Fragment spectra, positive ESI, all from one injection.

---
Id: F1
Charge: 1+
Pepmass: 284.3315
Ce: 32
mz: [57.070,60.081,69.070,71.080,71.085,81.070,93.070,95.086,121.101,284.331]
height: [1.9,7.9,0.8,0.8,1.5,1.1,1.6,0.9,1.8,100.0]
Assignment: Ion formula C19H42N+; adduct and structure open. Retention time: 294 s.
Assigned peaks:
  284.331: C19H42N+ (precursor)
  71.085: C5H11+
  69.070: C5H9+
  60.081: C3H10N+
  57.070: C4H9+

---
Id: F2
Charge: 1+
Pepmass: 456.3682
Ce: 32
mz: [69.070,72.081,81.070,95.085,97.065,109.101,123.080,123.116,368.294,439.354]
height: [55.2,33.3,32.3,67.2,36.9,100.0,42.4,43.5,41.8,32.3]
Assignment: Ion C26H50NO5+; neutral C26H49NO5, RDBE 3; structure open. Retention time: 294 s.
Assigned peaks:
  368.294: C25H38NO+ (CH12O4 lost)
  109.101: C8H13+
  97.065: C6H9O+
  95.085: C7H11+
  81.070: C6H9+
  72.081: C4H10N+
  69.070: C5H9+

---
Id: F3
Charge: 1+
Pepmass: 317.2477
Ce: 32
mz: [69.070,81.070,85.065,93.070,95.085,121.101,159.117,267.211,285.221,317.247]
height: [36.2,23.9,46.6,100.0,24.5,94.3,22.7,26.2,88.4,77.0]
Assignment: Ion formula C21H33O2+; adduct and structure open. Retention time: 295 s.
Assigned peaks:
  317.247: C21H33O2+ (precursor)
  285.221: C20H29O+ (CH4O lost)
  267.211: C20H27+ (CH6O2 lost)
  159.117: C12H15+
  95.085: C7H11+
  93.070: C7H9+
  85.065: C5H9O+
  81.070: C6H9+
  69.070: C5H9+

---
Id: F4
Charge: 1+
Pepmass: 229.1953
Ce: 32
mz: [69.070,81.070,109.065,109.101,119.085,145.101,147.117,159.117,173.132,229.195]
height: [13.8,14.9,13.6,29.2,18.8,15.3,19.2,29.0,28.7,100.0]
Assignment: Ion formula C17H25+; adduct and structure open. Retention time: 295 s.
Assigned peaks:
  229.195: C17H25+ (precursor)
  173.132: C13H17+ (C4H8 lost)
  159.117: C12H15+ (C5H10 lost)
  147.117: C11H15+ (C6H10 lost)
  145.101: C11H13+ (C6H12 lost)
  119.085: C9H11+
  109.101: C8H13+
  81.070: C6H9+
  69.070: C5H9+

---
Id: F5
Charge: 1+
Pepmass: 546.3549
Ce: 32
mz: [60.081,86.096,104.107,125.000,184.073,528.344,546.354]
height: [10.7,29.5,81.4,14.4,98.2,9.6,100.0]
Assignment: Fragments are those of a lysophosphatidylcholine. Mass fits LPC 20:3, C28H52NO7P, as [M+H]+. Retention time: 296 s.
Assigned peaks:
  546.354: C28H53NO7P+ (precursor)
  528.344: C28H51NO6P+ (H2O lost)
  184.073: C5H15NO4P+
  125.000: C2H6O4P+
  104.107: C5H14NO+
  86.096: C5H12N+
  60.081: C3H10N+

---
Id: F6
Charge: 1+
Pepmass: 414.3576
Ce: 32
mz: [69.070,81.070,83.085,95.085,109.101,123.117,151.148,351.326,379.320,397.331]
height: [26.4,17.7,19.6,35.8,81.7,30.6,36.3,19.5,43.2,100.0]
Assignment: Ion formula C24H48NO4+; adduct and structure open. Retention time: 296 s.
Assigned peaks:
  397.331: C24H45O4+ (NH3 lost)
  379.320: C24H43O3+ (H2O + NH3 lost)
  351.326: C23H43O2+ (CH5NO2 lost)
  151.148: C11H19+
  109.101: C8H13+
  95.085: C7H11+
  83.085: C6H11+
  81.070: C6H9+
  69.070: C5H9+

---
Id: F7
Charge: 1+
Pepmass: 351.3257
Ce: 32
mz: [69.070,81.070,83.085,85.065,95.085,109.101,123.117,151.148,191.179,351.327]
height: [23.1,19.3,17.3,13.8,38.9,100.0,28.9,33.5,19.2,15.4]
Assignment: Ion formula probably C23H43O2+. Retention time: 297 s.
Assigned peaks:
  351.327: C23H43O2+ (precursor)
  191.179: C14H23+
  151.148: C11H19+
  109.101: C8H13+
  95.085: C7H11+
  85.065: C5H9O+
  83.085: C6H11+
  81.070: C6H9+
  69.070: C5H9+

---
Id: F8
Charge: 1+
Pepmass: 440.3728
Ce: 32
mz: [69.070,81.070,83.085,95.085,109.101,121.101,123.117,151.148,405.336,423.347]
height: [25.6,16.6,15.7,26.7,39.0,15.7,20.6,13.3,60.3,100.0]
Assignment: Ion formula C26H50NO4+; adduct and structure open. Retention time: 298 s.
Assigned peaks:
  423.347: C26H47O4+ (NH3 lost)
  405.336: C26H45O3+ (H2O + NH3 lost)
  151.148: C11H19+
  109.101: C8H13+
  95.085: C7H11+
  83.085: C6H11+
  81.070: C6H9+
  69.070: C5H9+

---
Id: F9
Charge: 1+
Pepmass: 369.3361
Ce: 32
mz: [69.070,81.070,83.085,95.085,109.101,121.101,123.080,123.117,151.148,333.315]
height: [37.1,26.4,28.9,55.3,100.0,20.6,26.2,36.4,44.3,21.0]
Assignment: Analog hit: FA 22:1 | [M+H]+ | delta +30.0106 | +CH2O. That gives C23H44O3 ([M+H]+). The scaffold is a hypothesis. Retention time: 298 s.
Assigned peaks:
  333.315: C23H41O+ (2 H2O lost)
  151.148: C11H19+
  109.101: C8H13+
  95.085: C7H11+
  83.085: C6H11+
  81.070: C6H9+
  69.070: C5H9+

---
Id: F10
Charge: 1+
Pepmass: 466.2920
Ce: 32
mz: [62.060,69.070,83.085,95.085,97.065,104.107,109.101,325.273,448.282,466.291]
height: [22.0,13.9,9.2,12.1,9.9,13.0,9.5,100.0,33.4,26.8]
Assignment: Ion formula C22H45NO7P+; adduct and structure open. Class: Glycerophospholipids. Retention time: 299 s.
Assigned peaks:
  466.291: C22H45NO7P+ (precursor)
  448.282: C22H43NO6P+ (H2O lost)
  325.273: C20H37O3+
  109.101: C8H13+
  104.107: C5H14NO+
  97.065: C6H9O+
  95.085: C7H11+
  83.085: C6H11+
  69.070: C5H9+
  62.060: C2H8NO+

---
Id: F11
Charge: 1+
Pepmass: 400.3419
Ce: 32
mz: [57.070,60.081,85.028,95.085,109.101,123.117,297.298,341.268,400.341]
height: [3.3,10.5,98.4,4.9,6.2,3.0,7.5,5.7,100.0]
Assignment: Ion formula C23H46NO4+; adduct and structure open. Class: Fatty Acyls. Retention time: 301 s.
Assigned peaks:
  400.341: C23H46NO4+ (precursor)
  341.268: C20H37O4+ (C3H9N lost)
  109.101: C8H13+
  95.085: C7H11+
  85.028: C4H5O2+
  60.081: C3H10N+

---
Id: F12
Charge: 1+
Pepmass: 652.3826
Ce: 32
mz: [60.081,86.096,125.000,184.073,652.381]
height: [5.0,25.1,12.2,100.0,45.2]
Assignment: Ion formula probably C31H59NO11P+. Retention time: 302 s.
Assigned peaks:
  652.381: C31H59NO11P+ (precursor)
  184.073: C5H15NO4P+
  125.000: C2H6O4P+
  86.096: C5H12N+
  60.081: C3H10N+

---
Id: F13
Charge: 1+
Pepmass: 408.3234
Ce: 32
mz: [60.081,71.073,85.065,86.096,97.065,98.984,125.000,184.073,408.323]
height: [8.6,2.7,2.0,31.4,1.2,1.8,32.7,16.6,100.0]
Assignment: Neutral formula C21H46NO4P ([M+H]+); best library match Miltefosine, SMILES CCCCCCCCCCCCCCCCOP(=O)([O-])OCC[N+](C)(C)C. Branching and double-bond position are not determined by this spectrum. Retention time: 306 s.
Assigned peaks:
  408.323: C21H47NO4P+ (precursor)
  184.073: C5H15NO4P+
  125.000: C2H6O4P+
  98.984: H4O4P+
  86.096: C5H12N+
  60.081: C3H10N+

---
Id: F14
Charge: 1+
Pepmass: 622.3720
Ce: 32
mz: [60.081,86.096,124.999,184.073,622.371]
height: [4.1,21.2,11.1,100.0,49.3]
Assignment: Ion formula C30H57NO10P+; adduct and structure open. Retention time: 306 s.
Assigned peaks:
  622.371: C30H57NO10P+ (precursor)
  184.073: C5H15NO4P+
  124.999: C2H6O4P+
  86.096: C5H12N+
  60.081: C3H10N+

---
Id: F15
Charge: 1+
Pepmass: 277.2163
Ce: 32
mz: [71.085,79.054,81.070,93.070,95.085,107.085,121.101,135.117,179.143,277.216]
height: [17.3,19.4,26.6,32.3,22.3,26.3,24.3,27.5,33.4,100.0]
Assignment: Ion formula C18H29O2+; adduct and structure open. Retention time: 306 s.
Assigned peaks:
  277.216: C18H29O2+ (precursor)
  179.143: C12H19O+ (C6H10O lost)
  135.117: C10H15+
  107.085: C8H11+
  95.085: C7H11+
  93.070: C7H9+
  81.070: C6H9+
  79.054: C6H7+
  71.085: C5H11+

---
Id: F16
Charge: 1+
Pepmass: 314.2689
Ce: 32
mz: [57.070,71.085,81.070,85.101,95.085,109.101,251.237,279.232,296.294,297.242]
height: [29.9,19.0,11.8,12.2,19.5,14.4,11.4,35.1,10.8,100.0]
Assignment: Not annotated. Retention time: 307 s.

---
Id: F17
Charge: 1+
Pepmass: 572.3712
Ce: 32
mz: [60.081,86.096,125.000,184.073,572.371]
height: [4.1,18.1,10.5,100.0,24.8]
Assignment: Level 3: LPC 22:4 | C30H54NO7P | [M+H]+. Retention time: 307 s.
Assigned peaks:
  572.371: C30H55NO7P+ (precursor)
  184.073: C5H15NO4P+
  125.000: C2H6O4P+
  86.096: C5H12N+
  60.081: C3H10N+

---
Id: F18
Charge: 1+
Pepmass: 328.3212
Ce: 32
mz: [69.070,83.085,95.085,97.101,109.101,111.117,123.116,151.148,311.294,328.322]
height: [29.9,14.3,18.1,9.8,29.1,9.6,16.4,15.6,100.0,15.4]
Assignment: Ion formula C20H42NO2+; adduct and structure open. Retention time: 307 s.
Assigned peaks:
  328.322: C20H42NO2+ (precursor)
  311.294: C20H39O2+ (NH3 lost)
  151.148: C11H19+
  111.117: C8H15+
  109.101: C8H13+
  97.101: C7H13+
  95.085: C7H11+
  83.085: C6H11+
  69.070: C5H9+

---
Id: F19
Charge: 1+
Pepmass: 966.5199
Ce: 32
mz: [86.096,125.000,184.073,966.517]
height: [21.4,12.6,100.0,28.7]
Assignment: Unknown. Retention time: 308 s.

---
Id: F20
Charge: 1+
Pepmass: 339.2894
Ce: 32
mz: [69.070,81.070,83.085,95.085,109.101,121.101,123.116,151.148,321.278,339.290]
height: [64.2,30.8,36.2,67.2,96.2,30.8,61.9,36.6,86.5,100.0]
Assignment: Ion formula C21H39O3+; adduct and structure open. Retention time: 308 s.
Assigned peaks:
  339.290: C21H39O3+ (precursor)
  321.278: C21H37O2+ (H2O lost)
  151.148: C11H19+
  109.101: C8H13+
  95.085: C7H11+
  83.085: C6H11+
  81.070: C6H9+
  69.070: C5H9+

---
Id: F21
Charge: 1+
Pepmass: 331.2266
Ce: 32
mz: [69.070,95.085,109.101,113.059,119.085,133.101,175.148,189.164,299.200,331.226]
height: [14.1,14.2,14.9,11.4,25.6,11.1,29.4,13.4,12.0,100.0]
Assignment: Ion formula C21H31O3+; adduct and structure open. Class: Prenol lipids. Retention time: 309 s.
Assigned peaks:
  331.226: C21H31O3+ (precursor)
  299.200: C20H27O2+ (CH4O lost)
  189.164: C14H21+
  175.148: C13H19+
  133.101: C10H13+
  119.085: C9H11+
  113.059: C6H9O2+
  109.101: C8H13+
  95.085: C7H11+
  69.070: C5H9+

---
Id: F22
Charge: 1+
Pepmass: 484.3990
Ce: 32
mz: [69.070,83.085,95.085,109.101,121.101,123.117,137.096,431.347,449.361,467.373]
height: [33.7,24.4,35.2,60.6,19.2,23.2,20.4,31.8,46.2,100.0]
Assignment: Likely formula C28H50O5 ([M+NH4]+, ion C28H54NO5+). Retention time: 310 s.
Assigned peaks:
  467.373: C28H51O5+ (NH3 lost)
  449.361: C28H49O4+ (H2O + NH3 lost)
  137.096: C9H13O+
  109.101: C8H13+
  95.085: C7H11+
  83.085: C6H11+
  69.070: C5H9+

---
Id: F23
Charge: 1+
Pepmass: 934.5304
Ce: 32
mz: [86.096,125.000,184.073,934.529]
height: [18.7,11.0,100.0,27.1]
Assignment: No confident match or formula. Retention time: 310 s.

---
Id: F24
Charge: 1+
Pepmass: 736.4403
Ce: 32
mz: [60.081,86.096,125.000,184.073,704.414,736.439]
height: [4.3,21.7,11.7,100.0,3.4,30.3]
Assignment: Level 3: related to PC 28:3;O3, with +O (+15.9949 Da). So [M+H]+ of C36H66NO12P. Likely change: an extra oxygen (hydroxylated or oxidized form). The formula is firmer than the structure. Retention time: 311 s.
Assigned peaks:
  736.439: C36H67NO12P+ (precursor)
  184.073: C5H15NO4P+
  125.000: C2H6O4P+
  86.096: C5H12N+

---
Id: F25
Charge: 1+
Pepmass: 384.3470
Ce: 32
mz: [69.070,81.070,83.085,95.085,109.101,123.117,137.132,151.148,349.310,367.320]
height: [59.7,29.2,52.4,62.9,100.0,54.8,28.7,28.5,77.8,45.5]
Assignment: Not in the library, but it fragments like FA 22:1 amide offset by +46.0055 = +CH2O2. Ion C23H46NO3+, neutral C23H45NO3. The link is tentative. Retention time: 311 s.
Assigned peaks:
  367.320: C23H43O3+ (NH3 lost)
  349.310: C23H41O2+ (H2O + NH3 lost)
  137.132: C10H17+
  109.101: C8H13+
  95.085: C7H11+
  83.085: C6H11+
  81.070: C6H9+
  69.070: C5H9+

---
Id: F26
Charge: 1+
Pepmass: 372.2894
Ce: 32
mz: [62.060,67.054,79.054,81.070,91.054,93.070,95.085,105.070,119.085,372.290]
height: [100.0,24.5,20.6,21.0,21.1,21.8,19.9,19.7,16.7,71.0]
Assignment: Level 3: NAE 22:6 | C24H37NO2 | [M+H]+. Retention time: 312 s.
Assigned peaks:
  372.290: C24H38NO2+ (precursor)
  119.085: C9H11+
  105.070: C8H9+
  95.085: C7H11+
  93.070: C7H9+
  91.054: C7H7+
  81.070: C6H9+
  79.054: C6H7+
  67.054: C5H7+
  62.060: C2H8NO+

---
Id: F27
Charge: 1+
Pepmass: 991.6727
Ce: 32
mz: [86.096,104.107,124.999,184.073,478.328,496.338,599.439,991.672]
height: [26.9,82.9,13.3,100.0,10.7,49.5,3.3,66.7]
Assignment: Ion formula C48H101N2O14P2+; adduct and structure open. Class: Glycerophospholipids. Retention time: 312 s.
Assigned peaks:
  991.672: C48H101N2O14P2+ (precursor)
  184.073: C5H15NO4P+
  124.999: C2H6O4P+
  104.107: C5H14NO+
  86.096: C5H12N+

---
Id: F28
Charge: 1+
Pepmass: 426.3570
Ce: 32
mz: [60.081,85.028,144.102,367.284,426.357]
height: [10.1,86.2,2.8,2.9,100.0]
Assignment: Ion formula C25H48NO4+; adduct and structure open. Class: Fatty Acyls. Retention time: 313 s.
Assigned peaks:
  426.357: C25H48NO4+ (precursor)
  85.028: C4H5O2+
  60.081: C3H10N+

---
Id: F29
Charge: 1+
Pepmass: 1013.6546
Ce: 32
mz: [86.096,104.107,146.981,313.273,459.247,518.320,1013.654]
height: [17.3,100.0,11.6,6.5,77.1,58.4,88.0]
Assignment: Ion formula C48H100N2NaO14P2+; adduct and structure open. Retention time: 313 s.
Assigned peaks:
  1013.654: C48H100N2NaO14P2+ (precursor)
  146.981: C2H5NaO4P+
  104.107: C5H14NO+
  86.096: C5H12N+

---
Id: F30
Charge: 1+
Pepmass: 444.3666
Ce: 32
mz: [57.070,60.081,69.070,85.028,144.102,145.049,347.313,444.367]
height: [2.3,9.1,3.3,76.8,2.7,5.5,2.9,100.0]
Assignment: Level 3: CAR 18:0;O | C25H49NO5 | [M+H]+. The places of the oxygens and of any double bond are not determined. Retention time: 317 s.
Assigned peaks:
  444.367: C25H50NO5+ (precursor)
  145.049: C6H9O4+
  85.028: C4H5O2+
  69.070: C5H9+
  60.081: C3H10N+

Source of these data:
Source: Mus musculus
Instrument: Thermo Q Exactive HF hybrid Orbitrap
Material: liver
Medium: standard chow diet
Study: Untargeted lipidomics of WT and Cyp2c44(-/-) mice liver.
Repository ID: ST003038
